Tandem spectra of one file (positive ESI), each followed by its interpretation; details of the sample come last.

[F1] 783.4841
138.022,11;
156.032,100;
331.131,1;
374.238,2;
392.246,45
Not annotated. Retention 11.0 min.

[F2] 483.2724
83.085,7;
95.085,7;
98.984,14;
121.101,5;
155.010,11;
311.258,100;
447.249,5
Likely formula C22H43O9P ([M+H]+, ion C22H44O9P+). (p = 0.97). Retention 11.1 min.
Annotated peaks: 447.249: C22H40O7P+ loss of 2 H2O; 311.258: C19H35O3+; 155.010: C3H8O5P+; 121.101: C9H13+; 98.984: H4O4P+; 95.085: C7H11+; 83.085: C6H11+

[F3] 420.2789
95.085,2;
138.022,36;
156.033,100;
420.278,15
Likely formula C21H41NO5S ([M+H]+, ion C21H42NO5S+). (p = 0.98). Retention 11.3 min.
Annotated peaks: 420.278: C21H42NO5S+ (precursor); 156.033: C3H10NO4S+; 138.022: C3H8NO3S+
Candidates for C21H41NO5S [M+H]+, with the chance of each: CCCCCCCCC=CCCCCCCCC(=O)NCC(O)CS(=O)(=O)O (in silico) 0.14; not listed 0.86

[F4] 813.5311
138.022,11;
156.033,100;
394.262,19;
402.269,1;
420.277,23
Not annotated. Retention 11.3 min.

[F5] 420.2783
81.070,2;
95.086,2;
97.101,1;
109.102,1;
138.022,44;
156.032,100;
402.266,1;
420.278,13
Likely formula C21H41NO5S ([M+H]+, ion C21H42NO5S+). Likely class: Fatty Acyls. (p = 0.98). Retention 11.3 min.
Annotated peaks: 420.278: C21H42NO5S+ (precursor); 156.032: C3H10NO4S+; 138.022: C3H8NO3S+
Candidates for C21H41NO5S [M+H]+, with the chance of each: CCCCCCCCC=CCCCCCCCC(=O)NCC(O)CS(=O)(=O)O (in silico) 0.14; not listed 0.86

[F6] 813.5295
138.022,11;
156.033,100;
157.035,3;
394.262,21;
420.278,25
Not annotated. Retention 11.3 min.

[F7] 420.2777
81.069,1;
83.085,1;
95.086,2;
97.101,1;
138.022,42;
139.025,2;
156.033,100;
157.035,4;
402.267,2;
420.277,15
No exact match. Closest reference: FA 18:1 amide of taurine ([M+H]+ 390.2673), shifted by +30.0106 (+CH2O). Ion C21H42NO5S+, neutral C21H41NO5S. Treat the relationship as a lead only. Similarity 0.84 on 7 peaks. Possibly an in-source product of F4. Retention 11.4 min.
Annotated peaks: 420.277: C21H42NO5S+ (precursor); 156.033: C3H10NO4S+; 138.022: C3H8NO3S+; 97.101: C7H13+; 95.086: C7H11+; 83.085: C6H11+; 81.069: C6H9+

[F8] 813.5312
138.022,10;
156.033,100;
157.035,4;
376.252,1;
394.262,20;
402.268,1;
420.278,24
No confident match or formula. Retention 11.4 min.

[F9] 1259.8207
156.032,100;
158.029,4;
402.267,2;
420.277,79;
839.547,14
Not annotated. Retention 11.5 min.

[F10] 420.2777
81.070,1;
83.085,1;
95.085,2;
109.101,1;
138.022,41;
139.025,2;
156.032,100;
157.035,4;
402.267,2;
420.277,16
Level 3: related to FA 18:1 amide of taurine, with +CH2O (+30.0106 Da). That gives C21H41NO5S ([M+H]+). The link is tentative. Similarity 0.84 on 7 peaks. Retention 11.6 min.
Annotated peaks: 420.277: C21H42NO5S+ (precursor); 156.032: C3H10NO4S+; 138.022: C3H8NO3S+; 109.101: C8H13+; 95.085: C7H11+; 83.085: C6H11+; 81.070: C6H9+

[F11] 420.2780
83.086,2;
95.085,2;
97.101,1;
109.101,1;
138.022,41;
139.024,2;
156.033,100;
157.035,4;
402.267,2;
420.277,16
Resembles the [M+H]+ spectrum of FA 18:1 amide of taurine (m/z 390.2673); the precursor differs by +CH2O. That gives C21H41NO5S ([M+H]+). The link is tentative. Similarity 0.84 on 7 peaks. Retention 11.6 min.
Annotated peaks: 420.277: C21H42NO5S+ (precursor); 156.033: C3H10NO4S+; 138.022: C3H8NO3S+; 109.101: C8H13+; 97.101: C7H13+; 95.085: C7H11+; 83.086: C6H11+

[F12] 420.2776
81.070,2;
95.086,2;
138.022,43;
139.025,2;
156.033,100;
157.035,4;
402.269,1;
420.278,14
Likely formula C21H41NO5S ([M+H]+, ion C21H42NO5S+). (p = 0.98). Retention 11.8 min.
Annotated peaks: 420.278: C21H42NO5S+ (precursor); 156.033: C3H10NO4S+; 138.022: C3H8NO3S+
Candidates for C21H41NO5S [M+H]+, with the chance of each: CCCCCCCCC=CCCCCCCCC(=O)NCC(O)CS(=O)(=O)O (in silico) 0.14; not listed 0.86

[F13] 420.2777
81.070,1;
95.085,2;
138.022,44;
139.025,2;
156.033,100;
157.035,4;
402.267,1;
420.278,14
Likely formula C21H41NO5S ([M+H]+, ion C21H42NO5S+). (p = 0.98). Retention 11.8 min.
Annotated peaks: 420.278: C21H42NO5S+ (precursor); 156.033: C3H10NO4S+; 138.022: C3H8NO3S+
Candidates for C21H41NO5S [M+H]+, with the chance of each: CCCCCCCCC=CCCCCCCCC(=O)NCC(O)CS(=O)(=O)O (in silico) 0.14; not listed 0.86

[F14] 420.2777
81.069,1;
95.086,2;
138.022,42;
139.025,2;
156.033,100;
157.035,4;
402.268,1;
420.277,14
Likely formula C21H41NO5S ([M+H]+, ion C21H42NO5S+). Likely class: Fatty Acyls. (p = 0.98). Retention 11.9 min.
Annotated peaks: 420.277: C21H42NO5S+ (precursor); 156.033: C3H10NO4S+; 138.022: C3H8NO3S+
Candidates for C21H41NO5S [M+H]+, with the chance of each: CCCCCCCCC=CCCCCCCCC(=O)NCC(O)CS(=O)(=O)O (in silico) 0.14; not listed 0.86

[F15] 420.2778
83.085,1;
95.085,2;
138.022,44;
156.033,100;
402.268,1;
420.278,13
Likely formula C21H41NO5S ([M+H]+, ion C21H42NO5S+). (p = 0.98). Retention 12.1 min.
Annotated peaks: 420.278: C21H42NO5S+ (precursor); 156.033: C3H10NO4S+; 138.022: C3H8NO3S+
Candidates for C21H41NO5S [M+H]+, with the chance of each: CCCCCCCCC=CCCCCCCCC(=O)NCC(O)CS(=O)(=O)O (in silico) 0.14; not listed 0.86

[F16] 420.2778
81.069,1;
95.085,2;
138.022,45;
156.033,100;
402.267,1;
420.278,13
Likely formula C21H41NO5S ([M+H]+, ion C21H42NO5S+). Likely class: Fatty Acyls. (p = 0.98). Retention 12.1 min.
Annotated peaks: 420.278: C21H42NO5S+ (precursor); 156.033: C3H10NO4S+; 138.022: C3H8NO3S+
Candidates for C21H41NO5S [M+H]+, with the chance of each: CCCCCCCCC=CCCCCCCCC(=O)NCC(O)CS(=O)(=O)O (in silico) 0.14; not listed 0.86

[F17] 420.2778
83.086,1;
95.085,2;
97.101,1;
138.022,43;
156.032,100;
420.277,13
Likely formula C21H41NO5S ([M+H]+, ion C21H42NO5S+). (p = 0.98). Retention 12.1 min.
Annotated peaks: 420.277: C21H42NO5S+ (precursor); 156.032: C3H10NO4S+; 138.022: C3H8NO3S+
Candidates for C21H41NO5S [M+H]+, with the chance of each: CCCCCCCCC=CCCCCCCCC(=O)NCC(O)CS(=O)(=O)O (in silico) 0.14; not listed 0.86

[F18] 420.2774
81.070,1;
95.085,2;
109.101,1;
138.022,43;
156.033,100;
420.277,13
Likely formula C21H41NO5S ([M+H]+, ion C21H42NO5S+). (p = 0.98). Retention 12.3 min.
Annotated peaks: 420.277: C21H42NO5S+ (precursor); 156.033: C3H10NO4S+; 138.022: C3H8NO3S+
Candidates for C21H41NO5S [M+H]+, with the chance of each: CCCCCCCCC=CCCCCCCCC(=O)NCC(O)CS(=O)(=O)O (in silico) 0.14; not listed 0.86

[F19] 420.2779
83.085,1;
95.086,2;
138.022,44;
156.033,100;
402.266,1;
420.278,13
Likely formula C21H41NO5S ([M+H]+, ion C21H42NO5S+). Likely class: Fatty Acyls. (p = 0.98). Retention 12.4 min.
Annotated peaks: 420.278: C21H42NO5S+ (precursor); 156.033: C3H10NO4S+; 138.022: C3H8NO3S+
Candidates for C21H41NO5S [M+H]+, with the chance of each: CCCCCCCCC=CCCCCCCCC(=O)NCC(O)CS(=O)(=O)O (in silico) 0.14; not listed 0.86

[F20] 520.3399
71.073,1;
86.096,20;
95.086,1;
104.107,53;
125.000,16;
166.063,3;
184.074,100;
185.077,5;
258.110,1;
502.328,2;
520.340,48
lysophosphatidylcholine; LPC 18:2; C26H50NO7P; [M+H]+. Retention 12.4 min.
Annotated peaks: 520.340: C26H51NO7P+ (precursor); 184.074: C5H15NO4P+; 125.000: C2H6O4P+; 104.107: C5H14NO+; 86.096: C5H12N+

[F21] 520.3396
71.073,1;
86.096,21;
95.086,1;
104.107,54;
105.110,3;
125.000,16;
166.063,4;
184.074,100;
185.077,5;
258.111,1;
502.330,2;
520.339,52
Lipid: LPC 18:2 (C26H50NO7P, [M+H]+). Retention 12.5 min.
Annotated peaks: 520.339: C26H51NO7P+ (precursor); 184.074: C5H15NO4P+; 125.000: C2H6O4P+; 104.107: C5H14NO+; 86.096: C5H12N+

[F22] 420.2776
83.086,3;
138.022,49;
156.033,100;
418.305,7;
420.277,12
Likely formula C21H41NO5S ([M+H]+, ion C21H42NO5S+). (p = 0.98). Retention 12.6 min.
Annotated peaks: 420.277: C21H42NO5S+ (precursor); 156.033: C3H10NO4S+; 138.022: C3H8NO3S+
Candidates for C21H41NO5S [M+H]+, with the chance of each: CCCCCCCCC=CCCCCCCCC(=O)NCC(O)CS(=O)(=O)O (in silico) 0.14; not listed 0.86

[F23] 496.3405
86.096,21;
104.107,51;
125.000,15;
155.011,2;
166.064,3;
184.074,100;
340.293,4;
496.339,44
Fragments are those of a lysophosphatidylcholine. Mass fits LPC 16:0, C24H50NO7P, as [M+H]+. Retention 12.7 min.
Annotated peaks: 496.339: C24H51NO7P+ (precursor); 184.074: C5H15NO4P+; 125.000: C2H6O4P+; 104.107: C5H14NO+; 86.096: C5H12N+

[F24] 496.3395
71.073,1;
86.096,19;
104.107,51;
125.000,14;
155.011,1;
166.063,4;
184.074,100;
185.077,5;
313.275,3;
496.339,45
lysophosphatidylcholine; LPC 16:0; C24H50NO7P; [M+H]+. Retention 12.7 min.
Annotated peaks: 496.339: C24H51NO7P+ (precursor); 184.074: C5H15NO4P+; 125.000: C2H6O4P+; 104.107: C5H14NO+; 86.096: C5H12N+

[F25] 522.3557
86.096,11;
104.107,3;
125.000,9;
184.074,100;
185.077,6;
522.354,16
[M+H]+ of LPC 18:1, C26H52NO7P (rule-based lipid annotation). Retention 12.8 min.
Annotated peaks: 522.354: C26H53NO7P+ (precursor); 184.074: C5H15NO4P+; 125.000: C2H6O4P+; 86.096: C5H12N+

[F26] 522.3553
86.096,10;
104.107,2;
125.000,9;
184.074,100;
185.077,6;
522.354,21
Fragments are those of a lysophosphatidylcholine. Mass fits LPC 18:1, C26H52NO7P, as [M+H]+. Retention 12.8 min.
Annotated peaks: 522.354: C26H53NO7P+ (precursor); 184.074: C5H15NO4P+; 125.000: C2H6O4P+; 86.096: C5H12N+

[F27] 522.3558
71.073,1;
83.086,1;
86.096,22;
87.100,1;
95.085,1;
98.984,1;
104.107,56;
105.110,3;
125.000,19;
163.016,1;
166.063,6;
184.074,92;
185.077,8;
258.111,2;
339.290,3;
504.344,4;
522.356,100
Lipid: LPC 18:1 (C26H52NO7P, [M+H]+). Retention 13.0 min.
Annotated peaks: 522.356: C26H53NO7P+ (precursor); 504.344: C26H51NO6P+ loss of H2O; 184.074: C5H15NO4P+; 166.063: C5H13NO3P+; 125.000: C2H6O4P+; 104.107: C5H14NO+; 86.096: C5H12N+

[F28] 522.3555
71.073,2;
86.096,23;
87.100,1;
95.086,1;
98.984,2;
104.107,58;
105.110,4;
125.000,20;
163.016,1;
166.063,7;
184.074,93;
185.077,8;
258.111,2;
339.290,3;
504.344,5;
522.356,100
LPC 18:1, C26H52NO7P, [M+H]+; lysophosphatidylcholine by its class-specific fragments. The chain is known only by its carbons and double bonds. Retention 13.1 min.
Annotated peaks: 522.356: C26H53NO7P+ (precursor); 504.344: C26H51NO6P+ loss of H2O; 184.074: C5H15NO4P+; 166.063: C5H13NO3P+; 125.000: C2H6O4P+; 104.107: C5H14NO+; 86.096: C5H12N+

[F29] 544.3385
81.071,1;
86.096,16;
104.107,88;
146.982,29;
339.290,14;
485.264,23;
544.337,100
LPC 18:1, C26H52NO7P, [M+Na]+ (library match). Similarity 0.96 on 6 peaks. Retention 13.1 min.
Annotated peaks: 544.337: C26H52NNaO7P+ (precursor); 485.264: C23H43NaO7P+ loss of C3H9N; 146.982: C2H5NaO4P+; 104.107: C5H14NO+; 86.096: C5H12N+; 81.071: C6H9+

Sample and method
Organism: Thalassobius
MS platform: impact II
Sample: strain: Cn-5-15; medium: agar; extract: Wet
Study: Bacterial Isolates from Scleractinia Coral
